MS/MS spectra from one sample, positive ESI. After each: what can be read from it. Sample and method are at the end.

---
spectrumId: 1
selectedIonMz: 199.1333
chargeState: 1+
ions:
  - [71.0495, 70, "C4H7O+"]
  - [81.0701, 39]
  - [85.0649, 999, "C5H9O+"]
  - [86.0682, 60]
  - [95.0855, 44, "C7H11+"]
  - [107.0856, 89, "C8H11+ (C3H8O3 lost)"]
  - [109.0649, 200, "C7H9O+ (C4H10O2 lost)"]
  - [121.1014, 40, "C9H13+ (C2H6O3 lost)"]
  - [123.0806, 98, "C8H11O+ (C3H8O2 lost)"]
  - [125.0963, 99, "C8H13O+ (C3H6O2 lost)"]
  - [139.1121, 66, "C9H15O+ (C2H4O2 lost)"]
  - [149.0962, 58, "C10H13O+ (CH6O2 lost)"]
  - [165.0912, 105, "C10H13O2+ (CH6O lost)"]
  - [167.1068, 91, "C10H15O2+ (CH4O lost)"]
Likely formula C11H18O3 ([M+H]+, ion C11H19O3+). Confidence 0.92. Retention time: 156 s.

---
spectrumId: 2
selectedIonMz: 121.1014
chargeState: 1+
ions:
  - [56.9653, 75]
  - [70.0129, 133]
  - [79.0181, 414]
  - [79.0544, 160, "C6H7+ (C3H6 lost)"]
  - [88.0232, 160]
  - [91.0542, 162, "C7H7+ (C2H6 lost)"]
  - [93.0699, 999, "C7H9+ (C2H4 lost)"]
  - [94.0733, 83]
  - [95.0492, 82]
  - [105.0700, 178, "C8H9+ (CH4 lost)"]
  - [119.0857, 33]
  - [121.1014, 383, "precursor"]
Ion formula C9H13+; adduct and structure open. Confidence 0.93. Retention time: 154 s.

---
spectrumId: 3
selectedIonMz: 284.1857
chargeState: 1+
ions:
  - [58.0656, 459]
  - [83.0605, 123]
  - [109.0650, 240, "C7H9O+"]
  - [111.0443, 52, "C6H7O2+"]
  - [113.0599, 124, "C6H9O2+"]
  - [123.0806, 61, "C8H11O+"]
  - [135.0807, 327, "C9H11O+"]
  - [147.0807, 53, "C10H11O+"]
  - [169.0861, 759, "C9H13O3+"]
  - [170.0892, 78]
  - [175.1122, 135, "C12H15O+"]
  - [203.1070, 76, "C13H15O2+ (C2H11NO2 lost)"]
  - [239.1278, 999, "C13H19O4+ (C2H7N lost)"]
  - [240.1311, 170]
Ion formula C15H26NO4+; adduct and structure open. Confidence 0.99. Retention time: 157 s.

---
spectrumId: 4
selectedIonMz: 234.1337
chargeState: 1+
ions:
  - [83.0493, 43, "C5H7O+"]
  - [89.0597, 52, "C4H9O2+"]
  - [101.0598, 43, "C5H9O2+"]
  - [111.0442, 269, "C6H7O2+"]
  - [129.0548, 66, "C6H9O3+"]
  - [155.0704, 389, "C8H11O3+ (C2H9NO2 lost)"]
  - [156.0737, 35]
  - [173.0811, 525, "C8H13O4+ (C2H7NO lost)"]
  - [174.0844, 45]
  - [199.0969, 80, "C10H15O4+ (H2O + NH3 lost)"]
  - [217.1071, 999, "C10H17O5+ (NH3 lost)"]
  - [218.1105, 123]
Ion formula C10H20NO5+; adduct and structure open. Confidence 1.00. Retention time: 160 s.

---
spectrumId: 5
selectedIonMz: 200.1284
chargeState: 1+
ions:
  - [71.0495, 71, "C4H7O+"]
  - [85.0649, 999, "C5H9O+"]
  - [86.0682, 117]
  - [95.0856, 50, "C7H11+"]
  - [107.0856, 89, "C8H11+ (C2H7NO3 lost)"]
  - [109.0649, 179, "C7H9O+ (C3H9NO2 lost)"]
  - [121.1014, 67, "C9H13+ (CH5NO3 lost)"]
  - [123.0806, 128, "C8H11O+ (C2H7NO2 lost)"]
  - [125.0963, 93, "C8H13O+ (C2H5NO2 lost)"]
  - [128.9510, 50]
  - [139.1121, 58, "C9H15O+ (CH3NO2 lost)"]
  - [149.0963, 55]
  - [165.0911, 160, "C10H13O2+ (H2O + NH3 lost)"]
  - [167.1068, 89]
Ion formula C10H18NO3+; adduct and structure open. Confidence 1.00. Retention time: 155 s.

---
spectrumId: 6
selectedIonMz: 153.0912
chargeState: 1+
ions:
  - [65.0389, 103, "C5H5+ (C4H8O2 lost)"]
  - [72.9374, 238]
  - [93.0336, 120, "C6H5O+ (C3H8O lost)"]
  - [93.0699, 656, "C7H9+ (C2H4O2 lost)"]
  - [95.0492, 147, "C6H7O+ (C3H6O lost)"]
  - [95.0856, 96, "C7H11+ (C2H2O2 lost)"]
  - [107.0856, 100, "C8H11+ (CH2O2 lost)"]
  - [111.0442, 670, "C6H7O2+ (C3H6 lost)"]
  - [111.0806, 999, "C7H11O+ (C2H2O lost)"]
  - [113.9638, 664]
  - [125.0599, 480, "C7H9O2+ (C2H4 lost)"]
  - [130.0171, 140]
  - [131.9745, 143]
  - [153.0912, 192, "precursor"]
Ion formula C9H13O2+; adduct and structure open. Confidence 0.99. Retention time: 156 s.

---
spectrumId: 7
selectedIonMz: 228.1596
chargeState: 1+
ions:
  - [85.0649, 675, "C5H9O+"]
  - [95.0856, 205, "C7H11+"]
  - [107.0856, 278, "C8H11+"]
  - [109.0649, 504, "C7H9O+"]
  - [121.1013, 765, "C9H13+"]
  - [123.0807, 672, "C8H11O+"]
  - [133.1015, 203, "C10H13+ (C2H9NO3 lost)"]
  - [139.1121, 455, "C9H15O+ (C3H7NO2 lost)"]
  - [149.0963, 266, "C10H13O+ (C2H9NO2 lost)"]
  - [153.0911, 240, "C9H13O2+ (C3H9NO lost)"]
  - [155.0704, 850, "C8H11O3+ (C4H11N lost)"]
  - [165.0910, 614, "C10H13O2+ (C2H9NO lost)"]
  - [167.1068, 999, "C10H15O2+ (C2H7NO lost)"]
  - [169.0861, 202, "C9H13O3+ (C3H9N lost)"]
Ion formula C12H22NO3+; adduct and structure open. Confidence 1.00. Retention time: 153 s.

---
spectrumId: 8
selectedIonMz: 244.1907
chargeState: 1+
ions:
  - [58.0656, 999]
  - [85.0649, 517, "C5H9O+"]
  - [89.0597, 163]
  - [95.0605, 62]
  - [109.0651, 61, "C7H9O+"]
  - [121.1015, 85, "C9H13+"]
  - [123.0808, 59, "C8H11O+"]
  - [133.0862, 147]
  - [149.0962, 76, "C10H13O+ (C3H13NO2 lost)"]
  - [153.0912, 83]
  - [167.1068, 339, "C10H15O2+ (C3H11NO lost)"]
  - [209.1171, 71]
  - [211.1334, 76]
  - [244.1906, 173, "precursor"]
Ion formula C13H26NO3+; adduct and structure open. Confidence 0.99. Retention time: 154 s.

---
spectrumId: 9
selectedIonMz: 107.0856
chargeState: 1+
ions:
  - [53.0392, 73, "C4H5+ (C4H6 lost)"]
  - [65.0389, 75, "C5H5+ (C3H6 lost)"]
  - [67.0546, 105, "C5H7+ (C3H4 lost)"]
  - [79.0544, 944, "C6H7+ (C2H4 lost)"]
  - [80.0496, 93]
  - [80.0578, 93]
  - [81.0337, 46]
  - [81.0700, 228, "C6H9+ (C2H2 lost)"]
  - [86.0065, 164]
  - [91.0543, 799, "C7H7+ (CH4 lost)"]
  - [95.0492, 123]
  - [97.0077, 116]
  - [105.0700, 365]
  - [107.0857, 999, "precursor"]
Ion formula C8H11+; adduct and structure open. Confidence 1.00. Retention time: 156 s.
Chance of each structure for C8H12O [M+H-H2O]+: 2,5-dimethylcyclohexa-2,4-dien-1-ol, CC1=CC=C(C)C(O)C1, p=0.07; 1,5-dimethylcyclohexa-2,4-dien-1-ol, CC1=CC=CC(C)(O)C1, p=0.06; 1,4-dimethylcyclohexa-2,4-dien-1-ol, CC1=CCC(C)(O)C=C1, p=0.05; something else, p=0.82

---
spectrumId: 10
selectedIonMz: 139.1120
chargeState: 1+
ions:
  - [67.0546, 54, "C5H7+ (C4H8O lost)"]
  - [69.0702, 94, "C5H9+ (C4H6O lost)"]
  - [74.0967, 98]
  - [81.0700, 121, "C6H9+ (C3H6O lost)"]
  - [93.0699, 234, "C7H9+ (C2H6O lost)"]
  - [95.0855, 999, "C7H11+ (C2H4O lost)"]
  - [96.0889, 75]
  - [97.0648, 89, "C6H9O+ (C3H6 lost)"]
  - [111.1170, 77, "C8H15+ (CO lost)"]
  - [111.9685, 76]
  - [113.9639, 42]
  - [116.9664, 83]
  - [121.1014, 193, "C9H13+ (H2O lost)"]
  - [139.1121, 628, "precursor"]
Ion formula C9H15O+; adduct and structure open. Confidence 1.00. Co-elutes with scan 7, which gives this ion as a fragment: possibly formed in the source. Retention time: 153 s.

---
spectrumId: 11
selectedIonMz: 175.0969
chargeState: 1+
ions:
  - [69.0339, 165, "C4H5O+"]
  - [97.0078, 40]
  - [106.9921, 121]
  - [113.0599, 999, "C6H9O2+ (C2H6O2 lost)"]
  - [114.0633, 74]
  - [125.0029, 145]
  - [128.9512, 55]
  - [136.0762, 33]
  - [158.0030, 72]
Likely formula C8H14O4 ([M+H]+, ion C8H15O4+). Confidence 0.96. Retention time: 159 s.
Chance of each structure for C8H14O4 [M+H]+: 2-(2-hydroxyethoxy)ethyl 2-methylprop-2-enoate, C=C(C)C(=O)OCCOCCO, p=0.28; 2-(2-hydroxyethoxy)ethyl (E)-but-2-enoate, CC=CC(=O)OCCOCCO, p=0.05; something else, p=0.67

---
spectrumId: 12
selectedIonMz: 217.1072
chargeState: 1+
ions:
  - [55.0547, 97, "C4H7+"]
  - [83.0493, 188, "C5H7O+"]
  - [89.0597, 139, "C4H9O2+"]
  - [101.0598, 163, "C5H9O2+"]
  - [111.0442, 740, "C6H7O2+"]
  - [112.0475, 52]
  - [127.0756, 51, "C7H11O2+ (C3H6O3 lost)"]
  - [129.0548, 165, "C6H9O3+ (C4H8O2 lost)"]
  - [155.0704, 999, "C8H11O3+ (C2H6O2 lost)"]
  - [156.0737, 96]
  - [173.0811, 833, "C8H13O4+ (C2H4O lost)"]
  - [174.0844, 84]
  - [199.0969, 90, "C10H15O4+ (H2O lost)"]
  - [217.1071, 584, "precursor"]
Ion formula C10H17O5+; adduct and structure open. Confidence 0.99. Retention time: 160 s.

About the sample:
Sample metadata: blank or medium control
